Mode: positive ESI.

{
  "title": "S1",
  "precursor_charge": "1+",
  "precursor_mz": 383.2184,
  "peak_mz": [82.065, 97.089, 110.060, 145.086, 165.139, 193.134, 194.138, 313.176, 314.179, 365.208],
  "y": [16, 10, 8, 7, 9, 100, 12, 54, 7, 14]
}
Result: Tentative composition C19H31N2O6+. Another ion of the same compound would help confirm this. Confidence 0.79. Retention 28.3 min. Energy setting: 53.
Peak assignments: 365.208: C19H29N2O5+; 313.176: C15H25N2O5+; 193.134: C11H17N2O+; 165.139: C10H17N2+; 145.086: C7H13O3+; 110.060: C6H8NO+; 82.065: C5H8N+

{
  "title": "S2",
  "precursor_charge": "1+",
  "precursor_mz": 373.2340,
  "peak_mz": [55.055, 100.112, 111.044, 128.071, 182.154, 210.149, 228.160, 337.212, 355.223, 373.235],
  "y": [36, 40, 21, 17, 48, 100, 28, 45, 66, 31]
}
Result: Ion C18H33N2O6+, likely [M+H]+ of C18H32N2O6; structure open. Confidence 0.98. Retention 28.3 min. Energy setting: 53.
Chance of each structure for C18H32N2O6 [M+H]+: O=C(O)CCCCC(=O)NCCCCCCNC(=O)CCCCC(=O)O, p=0.61; something else, p=0.39
Peak assignments: 373.235: C18H33N2O6+ precursor; 355.223: C18H31N2O5+; 337.212: C18H29N2O4+; 228.160: C12H22NO3+; 210.149: C12H20NO2+; 182.154: C11H20NO+; 128.071: C6H10NO2+; 111.044: C6H7O2+; 100.112: C6H14N+; 55.055: C4H7+

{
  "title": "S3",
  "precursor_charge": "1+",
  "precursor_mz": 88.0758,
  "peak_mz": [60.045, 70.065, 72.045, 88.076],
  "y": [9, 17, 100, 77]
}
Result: Tentative composition C4H10NO+. Possibly formed in the source. Confidence 0.59. Retention 28.3 min. Energy setting: 53.
Peak assignments: 88.076: C4H10NO+ precursor; 72.045: C3H6NO+; 70.065: C4H8N+; 60.045: C2H6NO+

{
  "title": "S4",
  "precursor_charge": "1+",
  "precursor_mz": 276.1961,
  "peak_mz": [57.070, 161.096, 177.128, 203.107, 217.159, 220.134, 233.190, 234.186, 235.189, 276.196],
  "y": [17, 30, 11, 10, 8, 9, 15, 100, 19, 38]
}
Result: Tentative composition C17H26NO2+. Confidence 0.85. Retention 28.3 min. Energy setting: 53.
Peak assignments: 276.196: C17H26NO2+ precursor; 234.186: C15H24NO+; 233.190: C16H25O+; 220.134: C13H18NO2+; 217.159: C15H21O+; 203.107: C13H15O2+; 177.128: C12H17O+; 161.096: C11H13O+; 57.070: C4H9+

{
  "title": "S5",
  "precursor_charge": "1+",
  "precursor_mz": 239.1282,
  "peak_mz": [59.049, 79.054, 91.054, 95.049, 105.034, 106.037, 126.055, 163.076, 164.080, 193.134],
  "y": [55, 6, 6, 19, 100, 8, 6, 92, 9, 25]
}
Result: Ion C13H19O4+, likely [M+H]+ of C13H18O4; structure open. Confidence 0.94. Retention 28.3 min. Energy setting: 53.
Chance of each structure for C13H18O4 [M+H]+: 2-[2-(2-methoxyethoxy)ethoxy]-1-phenylethanone, COCCOCCOCC(=O)c1ccccc1, p=0.14; 1-(2-hydroxypropoxy)propan-2-yl benzoate, CC(O)COCC(C)OC(=O)c1ccccc1, p=0.09; something else, p=0.77
Peak assignments: 163.076: C10H11O2+; 105.034: C7H5O+; 95.049: C6H7O+; 91.054: C7H7+; 79.054: C6H7+; 59.049: C3H7O+

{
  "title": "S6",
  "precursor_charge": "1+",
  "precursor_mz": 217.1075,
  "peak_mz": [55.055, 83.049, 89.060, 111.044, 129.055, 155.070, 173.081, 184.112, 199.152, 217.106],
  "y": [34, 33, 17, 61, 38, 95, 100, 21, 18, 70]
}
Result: Tentative composition C10H17O5+. Confidence 0.80. Retention 28.3 min. Energy setting: 53.
Peak assignments: 217.106: C10H17O5+ precursor; 173.081: C8H13O4+; 155.070: C8H11O3+; 129.055: C6H9O3+; 111.044: C6H7O2+; 89.060: C4H9O2+; 83.049: C5H7O+; 55.055: C4H7+

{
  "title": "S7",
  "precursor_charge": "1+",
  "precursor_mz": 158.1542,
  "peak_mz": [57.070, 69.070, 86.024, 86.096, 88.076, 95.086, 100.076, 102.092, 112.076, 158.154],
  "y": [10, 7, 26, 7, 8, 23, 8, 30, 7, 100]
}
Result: The ion is C9H20NO+. Confidence 0.91. Retention 28.4 min. Energy setting: 53.
Peak assignments: 158.154: C9H20NO+ precursor; 102.092: C5H12NO+; 100.076: C5H10NO+; 95.086: C7H11+; 88.076: C4H10NO+; 86.096: C5H12N+; 69.070: C5H9+; 57.070: C4H9+

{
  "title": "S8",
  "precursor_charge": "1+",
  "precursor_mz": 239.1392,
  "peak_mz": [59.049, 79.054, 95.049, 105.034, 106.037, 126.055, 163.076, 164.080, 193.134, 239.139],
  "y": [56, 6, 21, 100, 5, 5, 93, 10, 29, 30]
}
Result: The ion is C12H19N2O3+. Confidence 0.99. Retention 28.4 min. Energy setting: 53.
Peak assignments: 239.139: C12H19N2O3+ precursor; 193.134: C11H17N2O+; 163.076: C10H11O2+; 126.055: C6H8NO2+; 105.034: C7H5O+; 95.049: C6H7O+; 79.054: C6H7+; 59.049: C3H7O+

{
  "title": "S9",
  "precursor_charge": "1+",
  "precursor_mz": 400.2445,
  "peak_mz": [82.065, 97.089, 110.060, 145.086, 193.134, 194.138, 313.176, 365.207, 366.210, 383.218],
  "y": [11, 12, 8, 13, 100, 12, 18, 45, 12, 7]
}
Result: Ion C19H34N3O6+, likely [M+NH4]+ of C19H30N2O6; structure open. Confidence 0.85. Retention 28.4 min. Energy setting: 53.
Peak assignments: 383.218: C19H31N2O6+; 365.207: C19H29N2O5+; 313.176: C15H25N2O5+; 193.134: C11H17N2O+; 145.086: C7H13O3+; 110.060: C6H8NO+; 82.065: C5H8N+

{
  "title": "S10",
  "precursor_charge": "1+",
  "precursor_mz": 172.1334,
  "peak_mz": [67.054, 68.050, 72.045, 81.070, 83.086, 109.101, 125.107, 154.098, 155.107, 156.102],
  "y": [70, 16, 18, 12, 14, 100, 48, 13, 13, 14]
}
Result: The ion is C9H18NO2+. Confidence 0.99. Retention 28.4 min. Energy setting: 53.
Peak assignments: 156.102: C8H14NO2+; 155.107: C9H15O2+; 109.101: C8H13+; 83.086: C6H11+; 81.070: C6H9+; 72.045: C3H6NO+; 68.050: C4H6N+; 67.054: C5H7+

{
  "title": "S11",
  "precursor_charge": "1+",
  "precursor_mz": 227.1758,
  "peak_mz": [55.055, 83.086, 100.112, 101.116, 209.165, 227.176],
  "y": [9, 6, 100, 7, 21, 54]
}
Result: The ion is C12H23N2O2+. Confidence 1.00. Retention 28.4 min. Energy setting: 53.
Peak assignments: 227.176: C12H23N2O2+ precursor; 209.165: C12H21N2O+; 100.112: C6H14N+; 83.086: C6H11+; 55.055: C4H7+

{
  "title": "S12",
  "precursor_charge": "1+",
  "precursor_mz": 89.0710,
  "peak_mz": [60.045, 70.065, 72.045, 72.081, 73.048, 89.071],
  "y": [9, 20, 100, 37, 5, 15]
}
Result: Ion C3H9N2O+, likely [M+H]+ of C3H8N2O; structure open. Confidence 1.00. Retention 28.5 min. Energy setting: 53.
Chance of each structure for C3H8N2O [M+H]+: beta-alaninamide, NCCC(N)=O, p=0.20; something else, p=0.80
Peak assignments: 89.071: C3H9N2O+ precursor; 72.045: C3H6NO+; 60.045: C2H6NO+

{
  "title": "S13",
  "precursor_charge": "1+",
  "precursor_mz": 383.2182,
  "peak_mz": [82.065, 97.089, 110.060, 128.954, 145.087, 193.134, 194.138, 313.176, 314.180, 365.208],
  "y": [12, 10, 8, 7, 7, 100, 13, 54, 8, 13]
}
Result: Level 4: C19H30N2O6 | [M+H]+. Retention 28.5 min. Energy setting: 53.
Peak assignments: 365.208: C19H29N2O5+; 313.176: C15H25N2O5+; 193.134: C11H17N2O+; 145.087: C7H13O3+; 110.060: C6H8NO+; 82.065: C5H8N+

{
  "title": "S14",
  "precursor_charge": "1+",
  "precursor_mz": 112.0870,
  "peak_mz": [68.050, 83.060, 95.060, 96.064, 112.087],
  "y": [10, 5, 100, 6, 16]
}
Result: The ion is C5H10N3+. Class: Organonitrogen compounds. Confidence 1.00. Retention 28.5 min. Energy setting: 53.
Peak assignments: 112.087: C5H10N3+ precursor; 95.060: C5H7N2+; 83.060: C4H7N2+; 68.050: C4H6N+

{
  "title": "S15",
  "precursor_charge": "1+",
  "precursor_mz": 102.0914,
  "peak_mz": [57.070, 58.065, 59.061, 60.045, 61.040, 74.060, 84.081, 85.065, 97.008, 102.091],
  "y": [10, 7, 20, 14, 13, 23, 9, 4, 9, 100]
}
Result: The ion is C5H12NO+. Confidence 1.00. Retention 28.5 min. Energy setting: 53.
Peak assignments: 102.091: C5H12NO+ precursor; 85.065: C5H9O+; 84.081: C5H10N+; 74.060: C3H8NO+; 60.045: C2H6NO+; 58.065: C3H8N+; 57.070: C4H9+

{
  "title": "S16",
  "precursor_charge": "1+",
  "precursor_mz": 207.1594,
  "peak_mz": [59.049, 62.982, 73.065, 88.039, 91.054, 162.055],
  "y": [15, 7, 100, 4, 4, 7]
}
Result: Ion C10H23O4+, likely [M+H]+ of C10H22O4; structure open. Class: Organooxygen compounds. Confidence 0.95. Retention 28.5 min. Energy setting: 53.
Chance of each structure for C10H22O4 [M+H]+: COCC(C)OCC(C)OCC(C)O, p=0.25; 2-[2-(2-methoxypropoxy)propoxy]propan-1-ol, COC(C)COC(C)COC(C)CO, p=0.04; something else, p=0.71
Peak assignments: 91.054: C7H7+; 73.065: C4H9O+; 59.049: C3H7O+

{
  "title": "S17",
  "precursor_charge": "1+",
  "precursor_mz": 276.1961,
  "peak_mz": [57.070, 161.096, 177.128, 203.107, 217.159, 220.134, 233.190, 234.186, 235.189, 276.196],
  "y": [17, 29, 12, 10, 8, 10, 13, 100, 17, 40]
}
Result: Tentative composition C17H26NO2+. Confidence 0.85. Retention 28.5 min. Energy setting: 53.
Peak assignments: 276.196: C17H26NO2+ precursor; 234.186: C15H24NO+; 233.190: C16H25O+; 220.134: C13H18NO2+; 217.159: C15H21O+; 203.107: C13H15O2+; 177.128: C12H17O+; 161.096: C11H13O+; 57.070: C4H9+

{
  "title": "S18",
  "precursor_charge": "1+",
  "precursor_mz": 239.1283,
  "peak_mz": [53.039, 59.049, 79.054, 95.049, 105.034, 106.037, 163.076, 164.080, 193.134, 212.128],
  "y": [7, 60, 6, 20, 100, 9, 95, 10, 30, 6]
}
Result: Ion C13H19O4+, likely [M+H]+ of C13H18O4; structure open. Confidence 0.93. Retention 28.5 min. Energy setting: 53.
Chance of each structure for C13H18O4 [M+H]+: 2-[2-(2-methoxyethoxy)ethoxy]-1-phenylethanone, COCCOCCOCC(=O)c1ccccc1, p=0.14; 1-(2-hydroxypropoxy)propan-2-yl benzoate, CC(O)COCC(C)OC(=O)c1ccccc1, p=0.09; something else, p=0.77
Peak assignments: 163.076: C10H11O2+; 105.034: C7H5O+; 95.049: C6H7O+; 79.054: C6H7+; 59.049: C3H7O+; 53.039: C4H5+

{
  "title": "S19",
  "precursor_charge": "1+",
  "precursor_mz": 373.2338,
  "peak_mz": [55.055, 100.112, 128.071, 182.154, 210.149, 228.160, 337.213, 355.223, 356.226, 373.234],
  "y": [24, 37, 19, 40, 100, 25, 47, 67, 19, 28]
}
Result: Ion C18H33N2O6+, likely [M+H]+ of C18H32N2O6; structure open. Confidence 0.98. Retention 28.5 min. Energy setting: 53.
Chance of each structure for C18H32N2O6 [M+H]+: O=C(O)CCCCC(=O)NCCCCCCNC(=O)CCCCC(=O)O, p=0.61; something else, p=0.39
Peak assignments: 373.234: C18H33N2O6+ precursor; 355.223: C18H31N2O5+; 337.213: C18H29N2O4+; 228.160: C12H22NO3+; 210.149: C12H20NO2+; 182.154: C11H20NO+; 128.071: C6H10NO2+; 100.112: C6H14N+; 55.055: C4H7+

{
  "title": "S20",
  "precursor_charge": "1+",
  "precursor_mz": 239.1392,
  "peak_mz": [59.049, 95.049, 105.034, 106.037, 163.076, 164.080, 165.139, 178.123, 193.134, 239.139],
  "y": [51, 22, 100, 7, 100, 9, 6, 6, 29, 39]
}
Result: The ion is C12H19N2O3+. Confidence 0.99. Retention 28.6 min. Energy setting: 53.
Peak assignments: 239.139: C12H19N2O3+ precursor; 193.134: C11H17N2O+; 178.123: C11H16NO+; 165.139: C10H17N2+; 163.076: C10H11O2+; 105.034: C7H5O+; 95.049: C6H7O+; 59.049: C3H7O+

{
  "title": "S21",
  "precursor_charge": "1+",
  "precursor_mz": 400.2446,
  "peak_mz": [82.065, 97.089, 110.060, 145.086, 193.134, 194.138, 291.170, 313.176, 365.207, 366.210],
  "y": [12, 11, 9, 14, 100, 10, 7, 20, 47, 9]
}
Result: Ion C19H34N3O6+, likely [M+NH4]+ of C19H30N2O6; structure open. Confidence 0.85. Retention 28.6 min. Energy setting: 53.
Peak assignments: 365.207: C19H29N2O5+; 313.176: C15H25N2O5+; 291.170: C16H23N2O3+; 193.134: C11H17N2O+; 145.086: C7H13O3+; 110.060: C6H8NO+; 82.065: C5H8N+

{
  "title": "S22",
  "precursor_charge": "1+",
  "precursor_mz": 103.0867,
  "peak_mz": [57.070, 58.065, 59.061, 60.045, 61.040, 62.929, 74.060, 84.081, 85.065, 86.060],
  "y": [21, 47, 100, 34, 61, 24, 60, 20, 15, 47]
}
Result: Ion C4H11N2O+, likely [M+H]+ of C4H10N2O; structure open. Confidence 0.81. Retention 28.6 min. Energy setting: 53.
Peak assignments: 86.060: C4H8NO+; 74.060: C3H8NO+; 60.045: C2H6NO+; 59.061: C2H7N2+; 58.065: C3H8N+

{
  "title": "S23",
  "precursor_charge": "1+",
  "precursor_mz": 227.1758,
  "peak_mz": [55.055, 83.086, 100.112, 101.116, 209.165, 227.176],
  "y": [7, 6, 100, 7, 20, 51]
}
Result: The ion is C12H23N2O2+. Confidence 1.00. Retention 28.6 min. Energy setting: 53.
Peak assignments: 227.176: C12H23N2O2+ precursor; 209.165: C12H21N2O+; 100.112: C6H14N+; 83.086: C6H11+; 55.055: C4H7+

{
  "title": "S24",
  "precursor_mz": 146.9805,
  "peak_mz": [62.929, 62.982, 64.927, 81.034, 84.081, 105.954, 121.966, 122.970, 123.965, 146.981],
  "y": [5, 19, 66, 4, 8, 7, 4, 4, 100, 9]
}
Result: No annotation. Retention 28.7 min. Energy setting: 53.

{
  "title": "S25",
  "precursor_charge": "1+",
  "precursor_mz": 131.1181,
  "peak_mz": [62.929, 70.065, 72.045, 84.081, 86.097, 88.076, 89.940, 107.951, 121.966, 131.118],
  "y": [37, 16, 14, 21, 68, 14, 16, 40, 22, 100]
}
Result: The ion is C6H15N2O+. Confidence 1.00. Retention 28.7 min. Energy setting: 53.
Peak assignments: 131.118: C6H15N2O+ precursor; 88.076: C4H10NO+; 86.097: C5H12N+; 84.081: C5H10N+; 72.045: C3H6NO+; 70.065: C4H8N+

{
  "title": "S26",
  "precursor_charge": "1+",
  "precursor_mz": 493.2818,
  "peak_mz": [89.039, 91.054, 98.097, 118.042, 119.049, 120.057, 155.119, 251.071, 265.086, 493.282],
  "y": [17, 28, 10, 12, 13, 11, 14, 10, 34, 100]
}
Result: Ion C28H37N4O4+, likely [M+H]+ of C28H36N4O4; structure open. Confidence 0.94. Retention 28.7 min. Energy setting: 53.
Chance of each structure for C28H36N4O4 [M+H]+: O=C1C2c3cc(ccc3OC2c2ccc(O)cc2)C2CC(O)=NCCCN1CCCCNCCCN2, p=0.10; O=C1CC2NCCCNCCCCN(CCCN1)C(=O)C=Cc1ccc(O)c(c1)Oc1ccc2cc1, p=0.04; something else, p=0.86
Peak assignments: 493.282: C28H37N4O4+ precursor; 265.086: C17H13O3+; 251.071: C16H11O3+; 155.119: C8H15N2O+; 120.057: C8H8O+•; 119.049: C8H7O+; 118.042: C8H6O+•; 98.097: C6H12N+; 91.054: C7H7+; 89.039: C7H5+

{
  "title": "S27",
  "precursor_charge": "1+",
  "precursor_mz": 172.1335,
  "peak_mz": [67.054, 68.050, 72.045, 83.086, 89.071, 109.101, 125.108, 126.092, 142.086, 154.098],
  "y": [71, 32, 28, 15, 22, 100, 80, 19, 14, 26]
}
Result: The ion is C9H18NO2+. Confidence 0.99. Retention 28.8 min. Energy setting: 53.
Peak assignments: 142.086: C7H12NO2+; 126.092: C7H12NO+; 109.101: C8H13+; 83.086: C6H11+; 72.045: C3H6NO+; 68.050: C4H6N+; 67.054: C5H7+

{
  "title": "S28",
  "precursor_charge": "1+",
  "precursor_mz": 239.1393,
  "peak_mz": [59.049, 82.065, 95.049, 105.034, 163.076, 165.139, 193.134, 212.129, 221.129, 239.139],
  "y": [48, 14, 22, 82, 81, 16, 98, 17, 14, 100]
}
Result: The ion is C12H19N2O3+. Confidence 0.99. Retention 28.8 min. Energy setting: 53.
Peak assignments: 239.139: C12H19N2O3+ precursor; 221.129: C12H17N2O2+; 212.129: C11H18NO3+; 193.134: C11H17N2O+; 165.139: C10H17N2+; 163.076: C10H11O2+; 105.034: C7H5O+; 95.049: C6H7O+; 82.065: C5H8N+; 59.049: C3H7O+

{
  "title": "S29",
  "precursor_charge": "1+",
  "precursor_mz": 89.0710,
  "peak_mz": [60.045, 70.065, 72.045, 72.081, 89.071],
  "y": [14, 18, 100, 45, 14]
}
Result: Ion C3H9N2O+, likely [M+H]+ of C3H8N2O; structure open. Confidence 1.00. Retention 28.8 min. Energy setting: 53.
Chance of each structure for C3H8N2O [M+H]+: beta-alaninamide, NCCC(N)=O, p=0.20; something else, p=0.80
Peak assignments: 89.071: C3H9N2O+ precursor; 72.045: C3H6NO+; 60.045: C2H6NO+

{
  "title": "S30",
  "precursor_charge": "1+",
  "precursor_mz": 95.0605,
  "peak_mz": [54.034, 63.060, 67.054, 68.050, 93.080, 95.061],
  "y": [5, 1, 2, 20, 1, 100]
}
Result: The ion is C5H7N2+. Confidence 1.00. Retention 28.8 min. Energy setting: 53.
Peak assignments: 95.061: C5H7N2+ precursor; 68.050: C4H6N+; 54.034: C3H4N+

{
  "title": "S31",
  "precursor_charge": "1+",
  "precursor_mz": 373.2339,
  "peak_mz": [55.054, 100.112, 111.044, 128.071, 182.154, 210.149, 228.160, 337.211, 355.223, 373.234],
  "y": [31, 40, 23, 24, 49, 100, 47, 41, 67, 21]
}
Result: Ion C18H33N2O6+, likely [M+H]+ of C18H32N2O6; structure open. Confidence 0.96. Retention 28.8 min. Energy setting: 53.
Chance of each structure for C18H32N2O6 [M+H]+: O=C(O)CCCCC(=O)NCCCCCCNC(=O)CCCCC(=O)O, p=0.60; something else, p=0.40
Peak assignments: 373.234: C18H33N2O6+ precursor; 355.223: C18H31N2O5+; 228.160: C12H22NO3+; 210.149: C12H20NO2+; 182.154: C11H20NO+; 128.071: C6H10NO2+; 111.044: C6H7O2+; 100.112: C6H14N+; 55.054: C4H7+

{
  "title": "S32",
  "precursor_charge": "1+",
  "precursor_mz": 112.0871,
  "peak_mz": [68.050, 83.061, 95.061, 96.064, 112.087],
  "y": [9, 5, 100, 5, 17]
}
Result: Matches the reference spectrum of Histamine. Formula C5H9N3, ion [M+H]+, structure NCCc1c[nH]cn1. Class: Organic nitrogen compounds / Organonitrogen compounds. Retention 28.9 min. Energy setting: 53.
Peak assignments: 112.087: C5H10N3+ precursor; 95.061: C5H7N2+; 83.061: C4H7N2+; 68.050: C4H6N+

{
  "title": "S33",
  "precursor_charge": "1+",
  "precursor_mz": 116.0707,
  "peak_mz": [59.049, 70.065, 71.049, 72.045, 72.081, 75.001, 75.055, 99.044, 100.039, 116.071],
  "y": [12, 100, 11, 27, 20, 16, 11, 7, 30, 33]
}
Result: Ion C5H10NO2+, likely [M+H]+ of C5H9NO2; structure open. Confidence 0.76. Retention 28.9 min. Energy setting: 53.
Chance of each structure for C5H9NO2 [M+H]+: Proline, O=C(O)C1CCCN1, p=0.15; something else, p=0.85
Peak assignments: 116.071: C5H10NO2+ precursor; 100.039: C4H6NO2+; 99.044: C5H7O2+; 72.081: C4H10N+; 72.045: C3H6NO+; 71.049: C4H7O+; 70.065: C4H8N+; 59.049: C3H7O+

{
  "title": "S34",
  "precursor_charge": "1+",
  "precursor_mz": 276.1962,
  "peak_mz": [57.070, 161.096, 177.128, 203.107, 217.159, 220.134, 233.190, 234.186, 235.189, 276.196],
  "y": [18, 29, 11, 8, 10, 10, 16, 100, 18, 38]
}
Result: Ion C17H26NO2+, likely [M+H]+ of C17H25NO2; structure open. Confidence 0.80. Retention 29.0 min. Energy setting: 53.
Peak assignments: 276.196: C17H26NO2+ precursor; 234.186: C15H24NO+; 233.190: C16H25O+; 220.134: C13H18NO2+; 217.159: C15H21O+; 203.107: C13H15O2+; 177.128: C12H17O+; 161.096: C11H13O+; 57.070: C4H9+

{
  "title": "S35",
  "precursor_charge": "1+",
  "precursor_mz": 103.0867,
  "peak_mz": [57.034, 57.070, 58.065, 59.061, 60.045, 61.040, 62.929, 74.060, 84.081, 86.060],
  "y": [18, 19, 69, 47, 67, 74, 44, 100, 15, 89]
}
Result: Ion C4H11N2O+, likely [M+H]+ of C4H10N2O; structure open. Confidence 0.82. Retention 29.0 min. Energy setting: 53.
Peak assignments: 86.060: C4H8NO+; 74.060: C3H8NO+; 60.045: C2H6NO+; 59.061: C2H7N2+; 58.065: C3H8N+; 57.034: C3H5O+

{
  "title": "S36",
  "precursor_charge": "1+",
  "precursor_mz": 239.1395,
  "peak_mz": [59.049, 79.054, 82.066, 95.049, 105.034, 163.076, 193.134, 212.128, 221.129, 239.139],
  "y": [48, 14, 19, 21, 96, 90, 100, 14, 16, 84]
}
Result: The ion is C12H19N2O3+. Confidence 0.99. Retention 29.0 min. Energy setting: 53.
Peak assignments: 239.139: C12H19N2O3+ precursor; 221.129: C12H17N2O2+; 212.128: C11H18NO3+; 193.134: C11H17N2O+; 163.076: C10H11O2+; 105.034: C7H5O+; 95.049: C6H7O+; 82.066: C5H8N+; 79.054: C6H7+; 59.049: C3H7O+

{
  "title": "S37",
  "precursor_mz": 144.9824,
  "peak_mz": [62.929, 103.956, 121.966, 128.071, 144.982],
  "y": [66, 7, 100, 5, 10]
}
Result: Unassigned. Retention 29.0 min. Energy setting: 53.

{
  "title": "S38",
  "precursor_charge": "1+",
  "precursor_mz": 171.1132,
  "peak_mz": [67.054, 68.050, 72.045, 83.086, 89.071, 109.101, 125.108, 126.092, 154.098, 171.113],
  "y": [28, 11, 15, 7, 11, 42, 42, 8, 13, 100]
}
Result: Ion C8H15N2O2+, likely [M+H]+ of C8H14N2O2; structure open. Confidence 0.77. Retention 29.0 min. Energy setting: 53.
Peak assignments: 171.113: C8H15N2O2+ precursor; 126.092: C7H12NO+; 125.108: C7H13N2+; 89.071: C3H9N2O+; 83.086: C6H11+; 72.045: C3H6NO+; 68.050: C4H6N+; 67.054: C5H7+

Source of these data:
Study organism: Mus musculus
Acquired on: Thermo Q Exactive Orbitrap
Sample: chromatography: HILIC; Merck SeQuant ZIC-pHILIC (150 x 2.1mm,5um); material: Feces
Title: Human to mouse microbiota transfer model demonstrates disease-modifying effects of the short-chain fatty acid biotherapy modified microbiota
